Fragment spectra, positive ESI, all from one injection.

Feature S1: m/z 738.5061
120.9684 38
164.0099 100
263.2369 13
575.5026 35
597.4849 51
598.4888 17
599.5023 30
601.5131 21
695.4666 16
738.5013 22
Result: C39H74NNaO8P+; most likely C39H74NO8P as [M+Na]+. No structure assigned. Class: Glycerophospholipids. Confidence 0.96. tR 7.9 min.
Peak assignments: 120.9684 = C2H2O4P+; 164.0099 = C2H8NNaO4P+; 597.4849 = C37H66NaO4+ (loss of C2H8NO4P); 599.5023 = C37H68NaO4+ (loss of C2H6NO4P); 695.4666 = C37H69NaO8P+ (loss of C2H5N); 738.5013 = C39H74NNaO8P+ precursor

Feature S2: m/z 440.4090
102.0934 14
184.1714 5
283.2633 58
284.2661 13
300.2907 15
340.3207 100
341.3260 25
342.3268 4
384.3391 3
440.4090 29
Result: C27H54NO3+; most likely C27H53NO3 as [M+H]+. No structure assigned. Confidence 0.92. tR 6.7 min.
Peak assignments: 184.1714 = C11H22NO+; 283.2633 = C18H35O2+ (loss of C9H19NO); 300.2907 = C18H38NO2+ (loss of C9H16O); 340.3207 = C21H42NO2+ (loss of C6H12O); 440.4090 = C27H54NO3+ precursor
Ranked candidates for C27H53NO3 [M+H]+: CCCCCCCCCCCCCCCC(=O)OCCN1C(C)(C)CC(O)CC1(C)C (in silico), p=0.20; other, p=0.80

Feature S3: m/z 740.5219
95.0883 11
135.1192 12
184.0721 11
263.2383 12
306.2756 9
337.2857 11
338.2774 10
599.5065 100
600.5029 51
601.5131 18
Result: The ion is C41H75NO8P+. Class: Glycerophospholipids. Confidence 1.00. tR 6.8 min.
Peak assignments: 263.2383 = C18H31O+; 599.5065 = C39H67O4+ (loss of C2H8NO4P); 600.5029 = C38H66NO4+ (loss of C3H9O4P)

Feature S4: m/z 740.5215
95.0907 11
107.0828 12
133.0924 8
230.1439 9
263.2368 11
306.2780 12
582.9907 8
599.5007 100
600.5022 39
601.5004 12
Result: [M+H]+ of PE 36:4, C41H74NO8P (rule-based lipid annotation). tR 6.7 min.
Peak assignments: 263.2368 = C18H31O+; 601.5004 = C35H70O5P+ (loss of C6H5NO3)

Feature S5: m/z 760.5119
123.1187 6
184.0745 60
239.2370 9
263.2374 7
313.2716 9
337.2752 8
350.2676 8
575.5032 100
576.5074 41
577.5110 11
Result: phosphatidylserine; PS 34:2; C40H74NO10P; [M+H]+. Only the total of carbons and double bonds is known. tR 8.2 min.
Peak assignments: 239.2370 = C16H31O+; 263.2374 = C18H31O+; 337.2752 = C21H37O3+; 575.5032 = C37H67O4+ (loss of C3H8NO6P)

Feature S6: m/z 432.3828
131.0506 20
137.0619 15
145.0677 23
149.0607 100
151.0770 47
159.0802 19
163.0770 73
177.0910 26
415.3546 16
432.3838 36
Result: The ion is C28H50NO2+. Class: Carboxylic acids and derivatives. Confidence 0.99. tR 7.2 min.
Peak assignments: 131.0506 = C9H7O+; 149.0607 = C9H9O2+; 151.0770 = C9H11O2+; 159.0802 = C11H11O+; 163.0770 = C10H11O2+; 177.0910 = C11H13O2+; 432.3838 = C28H50NO2+ precursor

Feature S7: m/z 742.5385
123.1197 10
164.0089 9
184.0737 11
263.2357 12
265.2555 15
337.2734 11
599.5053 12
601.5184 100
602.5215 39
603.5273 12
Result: The ion is C41H77NO8P+. Class: Glycerophospholipids. Confidence 0.99. tR 8.1 min.
Peak assignments: 184.0737 = C5H15NO4P+; 265.2555 = C18H33O+; 337.2734 = C21H37O3+; 599.5053 = C39H67O4+ (loss of C2H10NO4P); 601.5184 = C39H69O4+ (loss of C2H8NO4P)

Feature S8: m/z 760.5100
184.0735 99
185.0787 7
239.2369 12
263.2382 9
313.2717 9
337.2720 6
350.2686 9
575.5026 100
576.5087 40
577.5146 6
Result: phosphatidylserine; PS 34:2; C40H74NO10P; [M+H]+. tR 8.0 min.
Peak assignments: 239.2369 = C16H31O+; 263.2382 = C18H31O+; 575.5026 = C37H67O4+ (loss of C3H8NO6P)

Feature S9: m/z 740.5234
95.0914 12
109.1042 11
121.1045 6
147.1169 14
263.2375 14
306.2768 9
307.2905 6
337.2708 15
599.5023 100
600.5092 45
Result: Level 3: PE 36:4 | C41H74NO8P | [M+H]+. tR 7.5 min.
Peak assignments: 147.1169 = C11H15+; 263.2375 = C18H31O+

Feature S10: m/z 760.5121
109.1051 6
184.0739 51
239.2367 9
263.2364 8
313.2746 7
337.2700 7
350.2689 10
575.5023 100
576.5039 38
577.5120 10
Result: [M+H]+ of PS 34:2, C40H74NO10P (rule-based lipid annotation). Only the total of carbons and double bonds is known. tR 8.3 min.
Peak assignments: 239.2367 = C16H31O+; 313.2746 = C19H37O3+; 350.2689 = C21H36NO3+

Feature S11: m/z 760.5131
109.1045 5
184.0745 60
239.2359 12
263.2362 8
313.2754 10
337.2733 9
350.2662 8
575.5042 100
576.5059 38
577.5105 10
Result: [M+H]+ of PS 34:2, C40H74NO10P (rule-based lipid annotation). tR 8.3 min.
Peak assignments: 313.2754 = C19H37O3+; 337.2733 = C21H37O3+; 575.5042 = C37H67O4+ (loss of C3H8NO6P)

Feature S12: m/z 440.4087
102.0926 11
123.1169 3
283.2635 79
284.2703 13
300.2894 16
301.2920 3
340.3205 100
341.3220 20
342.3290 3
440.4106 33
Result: C27H54NO3+; most likely C27H53NO3 as [M+H]+. No structure assigned. Confidence 0.93. tR 6.7 min.
Peak assignments: 102.0926 = C5H12NO+; 283.2635 = C18H35O2+ (loss of C9H19NO); 300.2894 = C18H38NO2+ (loss of C9H16O); 340.3205 = C21H42NO2+ (loss of C6H12O); 440.4106 = C27H54NO3+ precursor
Ranked candidates for C27H53NO3 [M+H]+: CCCCCCCCCCCCCCCC(=O)OCCN1C(C)(C)CC(O)CC1(C)C (in silico), p=0.20; other, p=0.80

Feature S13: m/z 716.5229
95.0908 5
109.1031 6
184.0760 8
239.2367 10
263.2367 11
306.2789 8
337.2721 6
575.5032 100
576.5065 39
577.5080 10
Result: The ion is C39H75NO8P+. Class: Glycerophospholipids. Confidence 1.00. tR 7.8 min.
Peak assignments: 184.0760 = C12H10NO+; 239.2367 = C16H31O+; 263.2367 = C18H31O+; 306.2789 = C20H36NO+; 575.5032 = C37H67O4+ (loss of C2H8NO4P)

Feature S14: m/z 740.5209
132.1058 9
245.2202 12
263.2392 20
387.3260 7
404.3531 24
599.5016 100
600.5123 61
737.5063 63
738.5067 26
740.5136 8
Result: The ion is C41H75NO8P+. Class: Glycerophospholipids. Confidence 0.99. tR 6.6 min.
Peak assignments: 263.2392 = C18H31O+; 387.3260 = C26H43O2+; 404.3531 = C26H46NO2+; 600.5123 = C35H71NO4P+ (loss of C6H4O4)

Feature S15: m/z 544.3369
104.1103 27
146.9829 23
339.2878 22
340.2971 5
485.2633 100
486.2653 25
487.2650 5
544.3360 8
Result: C26H52NNaO7P+; most likely C26H52NO7P as [M+Na]+. No structure assigned. Class: Glycerophospholipids. Confidence 0.98. tR 6.1 min.
Peak assignments: 146.9829 = C2H5NaO4P+; 339.2878 = C19H40NaO3+; 485.2633 = C23H43NaO7P+ (loss of C3H9N); 544.3360 = C26H52NNaO7P+ precursor

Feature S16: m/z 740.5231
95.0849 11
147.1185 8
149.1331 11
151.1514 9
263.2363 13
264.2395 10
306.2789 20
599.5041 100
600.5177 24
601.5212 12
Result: PE 36:4, C41H74NO8P, [M+H]+; phosphatidylethanolamine by its class-specific fragments. tR 6.9 min.
Peak assignments: 95.0849 = C7H11+; 147.1185 = C11H15+; 149.1331 = C11H17+; 306.2789 = C20H36NO+; 599.5041 = C39H67O4+ (loss of C2H8NO4P); 600.5177 = C35H71NO4P+ (loss of C6H4O4); 601.5212 = C39H69O4+ (loss of C2H6NO4P)

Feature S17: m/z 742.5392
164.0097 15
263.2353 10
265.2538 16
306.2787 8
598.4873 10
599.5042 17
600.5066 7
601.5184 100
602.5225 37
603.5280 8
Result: The ion is C41H77NO8P+. Class: Glycerophospholipids. Confidence 0.99. tR 8.1 min.
Peak assignments: 265.2538 = C18H33O+; 306.2787 = C20H36NO+; 599.5042 = C39H67O4+ (loss of C2H10NO4P); 601.5184 = C39H69O4+ (loss of C2H8NO4P)

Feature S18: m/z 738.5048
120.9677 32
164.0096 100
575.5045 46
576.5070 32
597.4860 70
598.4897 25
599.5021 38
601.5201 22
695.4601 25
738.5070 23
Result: C39H74NNaO8P+; most likely C39H74NO8P as [M+Na]+. No structure assigned. Class: Glycerophospholipids. Confidence 0.97. tR 7.9 min.
Peak assignments: 164.0096 = C2H8NNaO4P+; 597.4860 = C37H66NaO4+ (loss of C2H8NO4P); 599.5021 = C37H68NaO4+ (loss of C2H6NO4P); 601.5201 = C37H70NaO4+ (loss of C2H4NO4P); 738.5070 = C39H74NNaO8P+ precursor

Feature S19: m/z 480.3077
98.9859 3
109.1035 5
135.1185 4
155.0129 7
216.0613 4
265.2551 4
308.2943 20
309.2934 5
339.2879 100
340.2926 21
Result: Fragments are those of a lysophosphatidylethanolamine. Mass fits LPE 18:1, C23H46NO7P, as [M+H]+. Double-bond position and branching are not determined. tR 6.1 min.
Peak assignments: 265.2551 = C18H33O+

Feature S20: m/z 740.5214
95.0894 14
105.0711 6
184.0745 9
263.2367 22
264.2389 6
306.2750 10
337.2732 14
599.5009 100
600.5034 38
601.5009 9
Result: The ion is C41H75NO8P+. Class: Glycerophospholipids. Confidence 1.00. tR 7.4 min.
Peak assignments: 105.0711 = C8H9+; 184.0745 = C5H15NO4P+; 263.2367 = C18H31O+; 337.2732 = C21H37O3+; 601.5009 = C35H70O5P+ (loss of C6H5NO3)

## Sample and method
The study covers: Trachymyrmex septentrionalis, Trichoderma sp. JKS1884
MS platform: maXis
Study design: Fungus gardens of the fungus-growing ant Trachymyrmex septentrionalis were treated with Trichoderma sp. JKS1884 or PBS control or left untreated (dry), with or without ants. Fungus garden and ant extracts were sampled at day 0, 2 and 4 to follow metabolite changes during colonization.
Run details: treatment: untreated (dry); extract: dichloromethane:methanol 2:1; time: day 4; material: ants
Data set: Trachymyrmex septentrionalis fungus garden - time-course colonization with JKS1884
